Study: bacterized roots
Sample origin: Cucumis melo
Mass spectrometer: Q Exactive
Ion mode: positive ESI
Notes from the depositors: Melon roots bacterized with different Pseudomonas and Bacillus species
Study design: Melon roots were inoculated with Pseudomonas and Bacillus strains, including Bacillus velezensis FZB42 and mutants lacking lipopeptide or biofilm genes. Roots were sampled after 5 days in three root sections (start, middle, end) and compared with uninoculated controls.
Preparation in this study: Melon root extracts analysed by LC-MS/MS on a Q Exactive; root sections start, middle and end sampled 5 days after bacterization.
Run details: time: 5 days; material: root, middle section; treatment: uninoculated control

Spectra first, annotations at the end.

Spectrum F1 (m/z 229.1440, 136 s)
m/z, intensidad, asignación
229.1438, 100, C12H21O4+ precursor
95.0857, 39, C7H11+ loss of C5H10O4
183.1383, 22, C11H19O2+ loss of CH2O2
81.0701, 12, C6H9+ loss of C6H12O4
159.1021, 10, C8H15O3+ loss of C4H6O
141.0914, 8, C8H13O2+ loss of C4H8O2
123.0809, 6, C8H11O+ loss of C4H10O3
147.1172, 5, C11H15+ loss of CH6O4
97.0651, 5, C6H9O+ loss of C6H12O3
119.0854, 4, C9H11+ loss of C3H10O4
93.0702, 4, C7H9+ loss of C5H12O4
165.1276, 3, C11H17O+ loss of CH2O2 + H2O
121.1013, 3, C9H13+ loss of C3H8O4
91.0545, 3, C7H7+ loss of C5H14O4
85.0650, 3, C5H9O+ loss of C7H12O3
105.0700, 3, C8H9+ loss of C4H12O4
87.0443, 2, C4H7O2+ loss of C8H14O2
79.0546, 2, C6H7+ loss of C6H14O4
Spectrum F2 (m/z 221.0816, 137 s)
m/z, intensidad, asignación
149.0236, 100, C8H5O3+ loss of C4H8O
90.9765, 16, 
221.0790, 4, C12H13O4+ precursor
175.0755, 4, 
161.0609, 3, 
119.0855, 3, 
203.0707, 3, 
162.1274, 3, 
157.1011, 2, 
130.1681, 2, 
Spectrum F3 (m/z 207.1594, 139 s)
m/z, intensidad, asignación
131.1068, 100, C7H15O2+ loss of C3H8O2
117.0911, 31, C6H13O2+ loss of C4H10O2
189.0916, 6, 
81.0704, 5, C6H9+ loss of C4H14O4
99.0807, 5, C6H11O+ loss of C4H12O3
133.1019, 5, 
207.1588, 4, C10H23O4+ precursor
Spectrum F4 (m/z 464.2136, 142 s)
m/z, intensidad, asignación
135.0805, 100, C9H11O+
85.0286, 79, C4H5O2+
97.0286, 63, C5H5O2+
115.0391, 43, C5H7O3+
127.0392, 42, C6H7O3+
145.0497, 41, C6H9O4+
133.0498, 37, C5H9O4+
153.0912, 30, C9H13O2+
107.0494, 27, C7H7O+
95.0493, 23, C6H7O+
241.0706, 13, C11H13O6+
219.1018, 12, C13H15O3+
165.0911, 12, C10H13O2+
163.0603, 11, C6H11O5+
177.0913, 10, C11H13O2+
109.0286, 9, C6H5O2+
259.0808, 9, C11H15O7+
249.1122, 8, C14H17O4+
Spectrum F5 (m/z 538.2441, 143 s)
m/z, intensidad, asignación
162.0222, 100, C5H8NO3S+
149.1328, 44, C11H17+
409.2008, 28, C17H33N2O7S+ loss of C5H7NO3
116.0165, 27, C4H6NOS+
144.0114, 23, C5H6NO2S+
289.1477, 22, C14H25O4S+
392.1736, 18, C17H30NO7S+ loss of C5H10N2O3
167.1432, 17, C11H19O+
463.2097, 12, C20H35N2O8S+ loss of C2H5NO2
538.2454, 11, C22H40N3O10S+ precursor
231.1592, 11, C12H23O4+
185.1540, 10, C11H21O2+
306.1725, 7, C14H28NO4S+
81.0702, 7, C6H9+
391.1735, 6, C13H31N2O9S+ loss of C9H9NO
213.1482, 3, 
145.0612, 3, 
177.1274, 3, 
Spectrum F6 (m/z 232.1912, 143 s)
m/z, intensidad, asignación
186.1856, 100, C11H24NO+ loss of CH2O2
232.1890, 44, C12H26NO3+ precursor
170.1905, 25, C11H24N+ loss of CH2O3
95.0856, 12, C7H11+ loss of C5H15NO3
168.1754, 9, C11H22N+ loss of CH2O2 + H2O
214.1806, 7, C12H24NO2+ loss of H2O
81.0703, 6, C6H9+ loss of C6H17NO3
118.0500, 6, C4H8NO3+ loss of C8H18
83.0858, 6, C6H11+ loss of C6H15NO3
186.1130, 5, 
109.1017, 5, C8H13+ loss of C4H13NO3
196.1697, 4, 
208.9555, 2, 
97.1013, 2, 
107.0496, 1, 
199.9615, 1, 
86.0970, 1, 
Spectrum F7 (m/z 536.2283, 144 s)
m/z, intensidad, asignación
389.1745, 100, C17H29N2O6S+ loss of C5H9NO4
162.0224, 30, C5H8NO3S+
179.0490, 22, 
286.1428, 19, C9H24N3O5S+
76.0219, 17, C2H6NS+
304.1560, 16, C17H22NO4+
536.2233, 13, C22H38N3O10S+ precursor
144.0115, 11, C5H6NO2S+
461.1965, 9, C20H33N2O8S+ loss of C2H5NO2
183.1385, 9, C11H19O2+
343.1672, 7, C19H23N2O4+ loss of C3H15NO6S
130.0502, 5, C5H8NO3+
116.0169, 4, 
228.1610, 4, 
81.0702, 4, 
407.1860, 3, 
182.1550, 3, 
308.0917, 3, 
Spectrum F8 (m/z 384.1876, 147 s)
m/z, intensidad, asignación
105.0184, 100, C3H5O4+
127.0392, 98, C6H7O3+
85.0286, 91, C4H5O2+
97.0286, 40, C5H5O2+
109.0286, 36, C6H5O2+
145.0498, 34, C6H9O4+
87.0079, 31, C3H3O3+
231.0503, 31, 
159.0292, 19, C6H7O5+
99.0442, 15, C5H7O2+
81.0338, 11, C5H5O+
249.0611, 6, 
213.0399, 6, 
153.0549, 6, C8H9O3+
189.0394, 4, 
119.1070, 3, 
147.0291, 3, 
129.0186, 3, 

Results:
F1 (229.1440): Likely formula C12H20O4 ([M+H]+, ion C12H21O4+).
F2 (221.0816): The ion is C12H13O4+.
Structure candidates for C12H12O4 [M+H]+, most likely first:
3,4-dimethyl-3,4-dihydro-2,5-benzodioxocine-1,6-dione, CC1OC(=O)c2ccccc2C(=O)OC1C, p=0.07
2-(2-methylprop-2-enoxycarbonyl)benzoic acid, C=C(C)COC(=O)c1ccccc1C(=O)O, p=0.06
3-propyl-2,4-benzodioxepine-1,5-dione, CCCC1OC(=O)c2ccccc2C(=O)O1, p=0.04
none of these, p=0.83
F3 (207.1594): Likely formula C10H22O4 ([M+H]+, ion C10H23O4+). Likely class: Organooxygen compounds.
Structure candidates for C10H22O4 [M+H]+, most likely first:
COCC(C)OCC(C)OCC(C)O, p=0.16
3-[3-(3-methoxypropoxy)propoxy]propan-1-ol, COCCCOCCCOCCCO, p=0.04
none of these, p=0.80
F4 (464.2136): Likely formula C20H30O11 ([M+NH4]+, ion C20H34NO11+).
F5 (538.2441): Likely formula C22H39N3O10S ([M+H]+, ion C22H40N3O10S+). Likely class: Carboxylic acids and derivatives.
F6 (232.1912): Likely formula C12H25NO3 ([M+H]+, ion C12H26NO3+). Likely class: Carboxylic acids and derivatives.
Structure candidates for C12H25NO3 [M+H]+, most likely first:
2-amino-3-hydroxydodecanoic acid, CCCCCCCCCC(O)C(N)C(=O)O, p=0.43
2-amino-12-hydroxydodecanoic acid, NC(CCCCCCCCCCO)C(=O)O, p=0.06
none of these, p=0.51
F7 (536.2283): Likely formula C22H37N3O10S ([M+H]+, ion C22H38N3O10S+). Likely class: Carboxylic acids and derivatives.
F8 (384.1876): Likely formula C15H26O10 ([M+NH4]+, ion C15H30NO10+). Likely class: Organooxygen compounds.
Structure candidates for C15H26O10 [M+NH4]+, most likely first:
CCCCOCCOC1OC(COC(=O)CC(=O)O)C(O)C(O)C1O (in silico), p=0.19
none of these, p=0.81
